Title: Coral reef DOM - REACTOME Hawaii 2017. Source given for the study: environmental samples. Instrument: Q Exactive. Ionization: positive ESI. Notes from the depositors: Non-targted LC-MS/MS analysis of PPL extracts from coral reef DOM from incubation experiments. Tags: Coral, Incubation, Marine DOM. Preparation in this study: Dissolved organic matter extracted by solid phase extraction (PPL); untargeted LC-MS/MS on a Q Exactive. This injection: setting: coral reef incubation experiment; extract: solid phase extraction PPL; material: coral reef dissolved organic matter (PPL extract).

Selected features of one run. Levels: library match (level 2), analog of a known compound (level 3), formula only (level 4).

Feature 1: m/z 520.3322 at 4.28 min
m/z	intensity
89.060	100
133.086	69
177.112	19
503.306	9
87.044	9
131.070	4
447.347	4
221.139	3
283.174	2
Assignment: [M+NH4]+, C22H46O12, OCCOCCOCCOCCOCCOCCOCCOCCOCCOCCOCCO, undecaethylene glycol [level 2]. Compound class: Organic oxygen compounds / Organooxygen compounds.
Peak formulas, by exact mass: 503.306 C22H47O12+ (loss of NH3) | 221.139 C10H21O5+ from *CCOCCOCCOCCOCCO | 177.112 C8H17O4+ from *CCOCCOCCOCCO | 133.086 C6H13O3+ from *CCOCCOCCO | 131.070 C6H11O3+ | 89.060 C4H9O2+ from *CCOCCO | 87.044 C4H7O2+

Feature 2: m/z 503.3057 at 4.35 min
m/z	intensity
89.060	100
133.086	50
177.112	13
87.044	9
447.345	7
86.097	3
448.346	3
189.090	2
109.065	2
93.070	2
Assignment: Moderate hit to undecaethylene glycol, OCCOCCOCCOCCOCCOCCOCCOCCOCCOCCOCCO; C22H46O12 as [M+H]+. The formula is firmer than the structure. Belongs to Organic oxygen compounds > Organooxygen compounds.
Peak formulas, by exact mass: 177.112 C8H17O4+ | 133.086 C6H13O3+ | 89.060 C4H9O2+ | 87.044 C4H7O2+

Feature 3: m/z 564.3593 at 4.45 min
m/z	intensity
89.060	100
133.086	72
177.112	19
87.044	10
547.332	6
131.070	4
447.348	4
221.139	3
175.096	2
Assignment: Neutral formula C24H50O13 ([M+NH4]+); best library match dodecaethylene glycol, SMILES OCCOCCOCCOCCOCCOCCOCCOCCOCCOCCOCCOCCO. (Organooxygen compounds).
Peak formulas, by exact mass: 547.332 C24H51O13+ (loss of NH3) | 221.139 C10H21O5+ from *CCOCCOCCOCCOCCO | 177.112 C8H17O4+ from *CCOCCOCCOCCO | 175.096 C8H15O4+ | 133.086 C6H13O3+ from *CCOCCOCCO | 131.070 C6H11O3+ | 89.060 C4H9O2+ from *CCOCCO | 87.044 C4H7O2+

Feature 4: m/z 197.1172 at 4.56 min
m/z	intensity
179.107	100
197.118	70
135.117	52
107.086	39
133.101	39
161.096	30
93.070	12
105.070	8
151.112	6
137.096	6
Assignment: [M+H]+, C11H16O3, CC1(C)CC(O)CC2(C)OC(=O)C=C12, Loliolide [level 2]. (Organoheterocyclic compounds > Benzofurans).
Peak formulas, by exact mass: 197.118 C11H17O3+ (precursor) | 179.107 C11H15O2+ (loss of H2O) | 161.096 C11H13O+ (loss of 2 H2O) | 151.112 C10H15O+ (loss of CH2O2) | 137.096 C9H13O+ (loss of C2H4O2) | 135.117 C10H15+ (loss of CH2O3) | 133.101 C10H13+ (loss of CH2O2 + H2O) | 107.086 C8H11+ (loss of C3H6O3) | 105.070 C8H9+ (loss of C3H8O3) | 93.070 C7H9+

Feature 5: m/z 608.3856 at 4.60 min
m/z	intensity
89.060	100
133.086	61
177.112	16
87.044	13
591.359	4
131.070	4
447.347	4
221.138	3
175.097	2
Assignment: C26H54O14, [M+NH4]+: HO-PEG13-OH or an isomer (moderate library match). OCCOCCOCCOCCOCCOCCOCCOCCOCCOCCOCCOCCOCCO.
Peak formulas, by exact mass: 221.138 C10H21O5+ | 177.112 C8H17O4+ | 133.086 C6H13O3+ | 89.060 C4H9O2+ | 87.044 C4H7O2+

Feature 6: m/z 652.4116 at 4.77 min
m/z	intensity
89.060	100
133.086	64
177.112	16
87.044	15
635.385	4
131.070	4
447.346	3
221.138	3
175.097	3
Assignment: Level 3: C28H58O15 | [M+NH4]+ | HO-PEG14-OH or isomer | OCCOCCOCCOCCOCCOCCOCCOCCOCCOCCOCCOCCOCCOCCO.
Peak formulas, by exact mass: 635.385 C28H59O15+ (loss of NH3) | 221.138 C10H21O5+ | 177.112 C8H17O4+ | 175.097 C8H15O4+ | 133.086 C6H13O3+ | 131.070 C6H11O3+ | 89.060 C4H9O2+ | 87.044 C4H7O2+

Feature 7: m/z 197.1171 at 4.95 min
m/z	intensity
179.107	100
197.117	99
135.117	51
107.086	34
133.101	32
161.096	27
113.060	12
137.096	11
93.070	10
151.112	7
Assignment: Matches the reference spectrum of Loliolide. Formula C11H16O3, ion [M+H]+, structure CC1(C)CC(O)CC2(C)OC(=O)C=C12. Belongs to Organoheterocyclic compounds > Benzofurans.
Peak formulas, by exact mass: 197.117 C11H17O3+ (precursor) | 179.107 C11H15O2+ (loss of H2O) | 161.096 C11H13O+ (loss of 2 H2O) | 151.112 C10H15O+ (loss of CH2O2) | 137.096 C9H13O+ (loss of C2H4O2) | 135.117 C10H15+ (loss of CH2O3) | 133.101 C10H13+ (loss of CH2O2 + H2O) | 113.060 C6H9O2+ (loss of C5H8O) | 107.086 C8H11+ (loss of C3H6O3) | 93.070 C7H9+

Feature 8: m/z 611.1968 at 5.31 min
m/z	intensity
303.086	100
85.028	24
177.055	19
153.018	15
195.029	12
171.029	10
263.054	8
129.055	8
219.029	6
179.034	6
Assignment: [M+H]+ of Hesperidin (C28H34O15); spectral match. C1(OCC2OC(Oc3cc(O)c4c(c3)OC(c3ccc(OC)c(O)c3)CC4=O)C(O)C(O)C2O)OC(C)C(O)C(O)C1O The isomer Neohesperidin (COc1ccc(C2CC(=O)c3c(O)cc(OC4OC(CO)C(O)C(O)C4OC4OC(C)C(O)C(O)C4O)cc3O2)cc1O) fits about as well. Belongs to Phenylpropanoids and polyketides > Flavonoids.
Peak formulas, by exact mass: 303.086 C16H15O6+ | 263.054 C13H11O6+ | 219.029 C11H7O5+ | 195.029 C9H7O5+ | 179.034 C9H7O4+ | 177.055 C10H9O3+ | 153.018 C7H5O4+ | 129.055 C6H9O3+ | 85.028 C4H5O2+

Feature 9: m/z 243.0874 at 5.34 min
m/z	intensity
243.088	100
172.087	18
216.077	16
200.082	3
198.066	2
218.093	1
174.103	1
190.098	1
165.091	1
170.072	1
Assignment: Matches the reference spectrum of lumichrome. Formula C12H10N4O2, ion [M+H]+, structure c1(C)cc2nc3nc(O)nc(O)c3nc2cc1C. Compound class: Organoheterocyclic compounds > Pteridines and derivatives.
Peak formulas, by exact mass: 243.088 C12H11N4O2+ (precursor) | 216.077 C11H10N3O2+ (loss of HCN) | 200.082 C11H10N3O+ (loss of HNCO) | 198.066 C11H8N3O+ (loss of CH3NO) | 172.087 C10H10N3+ (loss of C2HNO2)

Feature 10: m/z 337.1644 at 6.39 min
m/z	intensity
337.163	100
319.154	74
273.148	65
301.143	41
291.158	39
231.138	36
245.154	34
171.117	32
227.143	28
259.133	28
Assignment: No annotation.

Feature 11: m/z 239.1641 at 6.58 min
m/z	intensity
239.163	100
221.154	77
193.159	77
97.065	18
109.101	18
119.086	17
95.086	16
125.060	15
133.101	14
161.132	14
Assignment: Level 3: C14H22O3 | [M+H]+ | 3,4-Dimethyl-5-pentyl-2-furanpropanoic acid or isomer | CCCCCc1oc(CCC(=O)O)c(C)c1C. Class: Lipids and lipid-like molecules / Fatty Acyls.
Peak formulas, by exact mass: 239.163 C14H23O3+ (precursor) | 221.154 C14H21O2+ (loss of H2O) | 193.159 C13H21O+ (loss of CH2O2) | 133.101 C10H13+ | 119.086 C9H11+ | 109.101 C8H13+ | 95.086 C7H11+

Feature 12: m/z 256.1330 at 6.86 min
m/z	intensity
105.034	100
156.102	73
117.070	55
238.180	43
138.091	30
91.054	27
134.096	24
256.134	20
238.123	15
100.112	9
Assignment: Formula C16H17NO2, ion [M+H]+. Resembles N-Benzoyl-L-phenylalaninol (O=C(NC(CO)Cc1ccccc1)c1ccccc1) but not peak for peak; possibly an isomer. Compound class: Benzene and substituted derivatives.
Peak formulas, by exact mass: 256.134 C16H18NO2+ (precursor) | 238.123 C16H16NO+ (loss of H2O) | 134.096 C9H12N+ | 117.070 C9H9+ | 105.034 C7H5O+ | 91.054 C7H7+

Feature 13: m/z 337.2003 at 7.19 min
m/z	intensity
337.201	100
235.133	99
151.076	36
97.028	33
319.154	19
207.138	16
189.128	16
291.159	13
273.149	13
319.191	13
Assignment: Unassigned.

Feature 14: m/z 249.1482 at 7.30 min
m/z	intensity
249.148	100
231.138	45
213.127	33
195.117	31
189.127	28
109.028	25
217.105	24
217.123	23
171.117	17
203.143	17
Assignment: Best formula C15H20O3 as [M+H]+; not identified further.
Peak formulas, by exact mass: 249.148 C15H21O3+ (precursor) | 231.138 C15H19O2+ (loss of H2O) | 217.123 C14H17O2+ (loss of CH4O) | 213.127 C15H17O+ (loss of 2 H2O) | 203.143 C14H19O+ (loss of CH2O2) | 195.117 C15H15+ (loss of 3 H2O) | 189.127 C13H17O+ (loss of C2H4O2) | 171.117 C13H15+ (loss of C2H6O3) | 109.028 C6H5O2+

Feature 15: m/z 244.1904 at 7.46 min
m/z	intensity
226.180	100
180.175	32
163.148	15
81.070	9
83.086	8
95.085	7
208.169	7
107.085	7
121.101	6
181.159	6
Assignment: [M+H]+ of N-Undecanoylglycine (C13H25NO3); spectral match. CCCCCCCCCCC(=O)NCC(=O)O Chain isomers are possible. Belongs to Carboxylic acids and derivatives.
Peak formulas, by exact mass: 226.180 C13H24NO2+ (loss of H2O) | 181.159 C12H21O+ (loss of CH5NO2) | 180.175 C12H22N+ (loss of CH2O2 + H2O) | 163.148 C12H19+ (loss of CH7NO3) | 121.101 C9H13+ | 107.085 C8H11+ | 95.085 C7H11+ | 83.086 C6H11+ | 81.070 C6H9+

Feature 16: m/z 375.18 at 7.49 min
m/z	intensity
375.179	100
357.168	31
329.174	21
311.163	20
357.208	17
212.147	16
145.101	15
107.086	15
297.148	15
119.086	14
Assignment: Unassigned.

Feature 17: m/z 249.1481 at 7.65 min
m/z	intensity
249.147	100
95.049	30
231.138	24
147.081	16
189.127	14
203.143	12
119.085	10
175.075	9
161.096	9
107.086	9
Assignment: Formula only (level 4): C15H20O3, [M+H]+.
Peak formulas, by exact mass: 249.147 C15H21O3+ (precursor) | 231.138 C15H19O2+ (loss of H2O) | 203.143 C14H19O+ (loss of CH2O2) | 189.127 C13H17O+ (loss of C2H4O2) | 175.075 C11H11O2+ (loss of C4H10O) | 161.096 C11H13O+ (loss of C4H8O2) | 147.081 C10H11O+ | 119.085 C9H11+ | 107.086 C8H11+ | 95.049 C6H7O+

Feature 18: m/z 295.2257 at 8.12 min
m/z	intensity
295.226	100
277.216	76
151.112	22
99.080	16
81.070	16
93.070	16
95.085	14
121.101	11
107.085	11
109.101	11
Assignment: [M+H]+ of C18H30O3. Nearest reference: FA 18:3;O; the fit is partial. Compound class: fatty acid.
Peak formulas, by exact mass: 295.226 C18H31O3+ (precursor) | 277.216 C18H29O2+ (loss of H2O) | 151.112 C10H15O+ | 121.101 C9H13+ | 109.101 C8H13+ | 107.085 C8H11+ | 99.080 C6H11O+ | 95.085 C7H11+ | 93.070 C7H9+ | 81.070 C6H9+

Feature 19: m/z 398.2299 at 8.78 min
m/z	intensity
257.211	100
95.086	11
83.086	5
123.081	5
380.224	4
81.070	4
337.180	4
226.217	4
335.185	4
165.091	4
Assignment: lysophosphatidylethanolamine; LPE 12:0; C17H36NO7P; [M+H]+.
Peak formulas, by exact mass: 257.211 C15H29O3+ | 123.081 C8H11O+ | 95.086 C7H11+ | 83.086 C6H11+ | 81.070 C6H9+

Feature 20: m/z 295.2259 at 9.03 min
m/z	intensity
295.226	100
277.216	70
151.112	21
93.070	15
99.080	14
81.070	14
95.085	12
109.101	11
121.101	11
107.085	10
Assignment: Tentative: FA 18:3;O (C18H30O3, [M+H]+). Belongs to fatty acid.
Peak formulas, by exact mass: 295.226 C18H31O3+ (precursor) | 277.216 C18H29O2+ (loss of H2O) | 151.112 C10H15O+ | 121.101 C9H13+ | 109.101 C8H13+ | 107.085 C8H11+ | 99.080 C6H11O+ | 95.085 C7H11+ | 93.070 C7H9+ | 81.070 C6H9+

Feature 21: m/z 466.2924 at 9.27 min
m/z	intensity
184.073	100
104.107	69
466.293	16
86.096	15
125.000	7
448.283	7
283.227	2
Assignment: Level 3: LPC 14:1 | C22H44NO7P | [M+H]+.
Peak formulas, by exact mass: 466.293 C22H45NO7P+ (precursor) | 448.283 C22H43NO6P+ (loss of H2O) | 184.073 C5H15NO4P+ | 125.000 C2H6O4P+ | 104.107 C5H14NO+ | 86.096 C5H12N+

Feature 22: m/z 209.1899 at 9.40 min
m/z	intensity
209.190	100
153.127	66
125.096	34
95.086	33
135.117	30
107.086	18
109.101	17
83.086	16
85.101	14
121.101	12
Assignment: 2,4,7,9-Tetramethyl-5-decyne-4,7-diol, C14H26O2, [M+H-H2O]+, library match (level 2). SMILES CC(C)CC(C)(O)C#CC(C)(O)CC(C)C. Class: Organooxygen compounds.
Peak formulas, by exact mass: 209.190 C14H25O+ (precursor) | 153.127 C10H17O+ (loss of C4H8) | 135.117 C10H15+ (loss of C4H10O) | 125.096 C8H13O+ from *C#CC(C)(O)CC(C)C | 121.101 C9H13+ (loss of C5H12O) | 109.101 C8H13+ | 107.086 C8H11+ | 95.086 C7H11+ | 85.101 C6H13+ | 83.086 C6H11+

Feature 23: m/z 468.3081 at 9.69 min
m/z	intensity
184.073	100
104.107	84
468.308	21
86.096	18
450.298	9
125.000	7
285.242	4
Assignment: Lipid: LPC 14:0 (C22H46NO7P, [M+H]+).
Peak formulas, by exact mass: 468.308 C22H47NO7P+ (precursor) | 450.298 C22H45NO6P+ (loss of H2O) | 184.073 C5H15NO4P+ | 125.000 C2H6O4P+ | 104.107 C5H14NO+ | 86.096 C5H12N+

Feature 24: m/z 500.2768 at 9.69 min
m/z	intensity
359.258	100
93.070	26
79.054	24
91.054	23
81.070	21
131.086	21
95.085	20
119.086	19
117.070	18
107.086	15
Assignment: lysophosphatidylethanolamine; LPE 20:5; C25H42NO7P; [M+H]+.
Peak formulas, by exact mass: 359.258 C23H35O3+ | 131.086 C10H11+ | 119.086 C9H11+ | 117.070 C9H9+ | 107.086 C8H11+ | 95.085 C7H11+ | 93.070 C7H9+ | 91.054 C7H7+ | 81.070 C6H9+ | 79.054 C6H7+

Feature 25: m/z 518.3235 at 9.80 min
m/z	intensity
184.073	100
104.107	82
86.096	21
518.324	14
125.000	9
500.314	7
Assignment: lysophosphatidylcholine; LPC 18:3; C26H48NO7P; [M+H]+.
Peak formulas, by exact mass: 518.324 C26H49NO7P+ (precursor) | 500.314 C26H47NO6P+ (loss of H2O) | 184.073 C5H15NO4P+ | 125.000 C2H6O4P+ | 104.107 C5H14NO+ | 86.096 C5H12N+

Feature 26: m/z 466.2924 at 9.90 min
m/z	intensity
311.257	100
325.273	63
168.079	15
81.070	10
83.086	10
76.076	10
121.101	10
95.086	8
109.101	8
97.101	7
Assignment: Level 3: LPE 17:1 | C22H44NO7P | [M+H]+.
Peak formulas, by exact mass: 325.273 C20H37O3+ | 311.257 C19H35O3+ | 168.079 C5H15NO3P+ | 121.101 C9H13+ | 109.101 C8H13+ | 97.101 C7H13+ | 95.086 C7H11+ | 83.086 C6H11+ | 81.070 C6H9+ | 76.076 C3H10NO+

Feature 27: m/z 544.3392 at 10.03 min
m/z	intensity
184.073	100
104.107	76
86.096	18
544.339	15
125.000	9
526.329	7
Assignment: LPC 20:4, C28H50NO7P, [M+H]+; lysophosphatidylcholine by its class-specific fragments.
Peak formulas, by exact mass: 544.339 C28H51NO7P+ (precursor) | 526.329 C28H49NO6P+ (loss of H2O) | 184.073 C5H15NO4P+ | 125.000 C2H6O4P+ | 104.107 C5H14NO+ | 86.096 C5H12N+

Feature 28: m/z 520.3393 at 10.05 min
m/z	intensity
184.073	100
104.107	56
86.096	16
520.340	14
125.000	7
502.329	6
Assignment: lysophosphatidylcholine; LPC 18:2; C26H50NO7P; [M+H]+.
Peak formulas, by exact mass: 520.340 C26H51NO7P+ (precursor) | 502.329 C26H49NO6P+ (loss of H2O) | 184.073 C5H15NO4P+ | 125.000 C2H6O4P+ | 104.107 C5H14NO+ | 86.096 C5H12N+

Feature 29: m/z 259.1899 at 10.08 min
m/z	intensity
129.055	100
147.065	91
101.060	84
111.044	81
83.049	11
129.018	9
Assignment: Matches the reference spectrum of dibutyladipate. Formula C14H26O4, ion [M+H]+, structure C(CCC)OC(=O)CCCCC(=O)OCCCC. Belongs to Lipids and lipid-like molecules / Fatty Acyls.
Peak formulas, by exact mass: 147.065 C6H11O4+ | 129.055 C6H9O3+ | 111.044 C6H7O2+ | 101.060 C5H9O2+ from *C(=O)OCCCC | 83.049 C5H7O+

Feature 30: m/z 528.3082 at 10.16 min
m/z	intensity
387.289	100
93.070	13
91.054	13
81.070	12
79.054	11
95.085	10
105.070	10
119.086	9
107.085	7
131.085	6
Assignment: lysophosphatidylethanolamine; LPE 22:5; C27H46NO7P; [M+H]+.
Peak formulas, by exact mass: 387.289 C25H39O3+ | 131.085 C10H11+ | 119.086 C9H11+ | 107.085 C8H11+ | 105.070 C8H9+ | 95.085 C7H11+ | 93.070 C7H9+ | 91.054 C7H7+ | 81.070 C6H9+ | 79.054 C6H7+

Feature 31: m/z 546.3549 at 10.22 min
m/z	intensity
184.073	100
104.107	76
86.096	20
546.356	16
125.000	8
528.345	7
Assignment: Fragments are those of a lysophosphatidylcholine. Mass fits LPC 20:3, C28H52NO7P, as [M+H]+.
Peak formulas, by exact mass: 546.356 C28H53NO7P+ (precursor) | 528.345 C28H51NO6P+ (loss of H2O) | 184.073 C5H15NO4P+ | 125.000 C2H6O4P+ | 104.107 C5H14NO+ | 86.096 C5H12N+

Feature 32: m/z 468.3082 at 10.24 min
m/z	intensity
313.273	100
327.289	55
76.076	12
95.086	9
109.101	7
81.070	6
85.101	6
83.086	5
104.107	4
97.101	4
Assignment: Fragments are those of a lysophosphatidylethanolamine. Mass fits LPE 17:0, C22H46NO7P, as [M+H]+.
Peak formulas, by exact mass: 327.289 C20H39O3+ | 313.273 C19H37O3+ | 109.101 C8H13+ | 95.086 C7H11+ | 85.101 C6H13+ | 83.086 C6H11+ | 81.070 C6H9+ | 76.076 C3H10NO+

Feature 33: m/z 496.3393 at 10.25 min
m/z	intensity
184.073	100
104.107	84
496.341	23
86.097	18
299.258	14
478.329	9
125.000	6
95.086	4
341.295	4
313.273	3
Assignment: lysophosphatidylcholine; LPC 16:0; C24H50NO7P; [M+H]+.
Peak formulas, by exact mass: 496.341 C24H51NO7P+ (precursor) | 478.329 C24H49NO6P+ (loss of H2O) | 299.258 C18H35O3+ | 184.073 C5H15NO4P+ | 125.000 C2H6O4P+ | 104.107 C5H14NO+ | 95.086 C7H11+ | 86.097 C5H12N+

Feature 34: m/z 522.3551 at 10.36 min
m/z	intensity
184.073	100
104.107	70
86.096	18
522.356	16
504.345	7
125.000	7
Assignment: Lipid: LPC 18:1 (C26H52NO7P, [M+H]+).
Peak formulas, by exact mass: 522.356 C26H53NO7P+ (precursor) | 504.345 C26H51NO6P+ (loss of H2O) | 184.073 C5H15NO4P+ | 125.000 C2H6O4P+ | 104.107 C5H14NO+ | 86.096 C5H12N+

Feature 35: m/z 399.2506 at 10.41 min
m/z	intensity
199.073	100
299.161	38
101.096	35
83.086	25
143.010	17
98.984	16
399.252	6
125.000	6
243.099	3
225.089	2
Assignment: Level 2: Tri(butoxyethyl)phosphate | C18H39O7P | [M+H]+ | CCCCOCCOP(=O)(OCCOCCCC)OCCOCCCC. Class: Organic phosphoric acids and derivatives.
Peak formulas, by exact mass: 399.252 C18H40O7P+ (precursor) | 299.161 C12H28O6P+ from *OP(=O)(OCCOCCCC)OCCOCCCC | 243.099 C8H20O6P+ | 225.089 C8H18O5P+ | 199.073 C6H16O5P+ | 143.010 C2H8O5P+ | 125.000 C2H6O4P+ | 101.096 C6H13O+ from *CCOCCCC | 98.984 H4O4P+ | 83.086 C6H11+

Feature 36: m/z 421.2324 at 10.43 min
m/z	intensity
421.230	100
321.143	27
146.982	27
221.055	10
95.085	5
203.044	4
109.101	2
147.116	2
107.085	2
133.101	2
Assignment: Tentative: Tri(butoxyethyl)phosphate (C18H39O7P, [M+Na]+), CCCCOCCOP(=O)(OCCOCCCC)OCCOCCCC, or a close isomer. Compound class: Organic phosphoric acids and derivatives.
Peak formulas, by exact mass: 421.230 C18H39NaO7P+ (precursor) | 321.143 C12H27NaO6P+ | 221.055 C6H15NaO5P+ | 203.044 C6H13NaO4P+ | 146.982 C2H5NaO4P+

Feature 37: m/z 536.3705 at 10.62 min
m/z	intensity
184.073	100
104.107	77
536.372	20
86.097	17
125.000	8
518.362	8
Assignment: [M+H]+ of LPC 19:1, C27H54NO7P (rule-based lipid annotation).
Peak formulas, by exact mass: 536.372 C27H55NO7P+ (precursor) | 184.073 C5H15NO4P+ | 125.000 C2H6O4P+ | 104.107 C5H14NO+ | 86.097 C5H12N+

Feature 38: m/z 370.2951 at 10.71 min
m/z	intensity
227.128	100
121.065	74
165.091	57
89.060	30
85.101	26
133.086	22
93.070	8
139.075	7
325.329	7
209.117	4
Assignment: MG 18:3, C21H36O4, [M+NH4]+ (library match). Belongs to monoacylglycerol.
Peak formulas, by exact mass: 227.128 C12H19O4+ | 165.091 C10H13O2+ | 139.075 C8H11O2+ | 121.065 C8H9O+ | 93.070 C7H9+ | 85.101 C6H13+
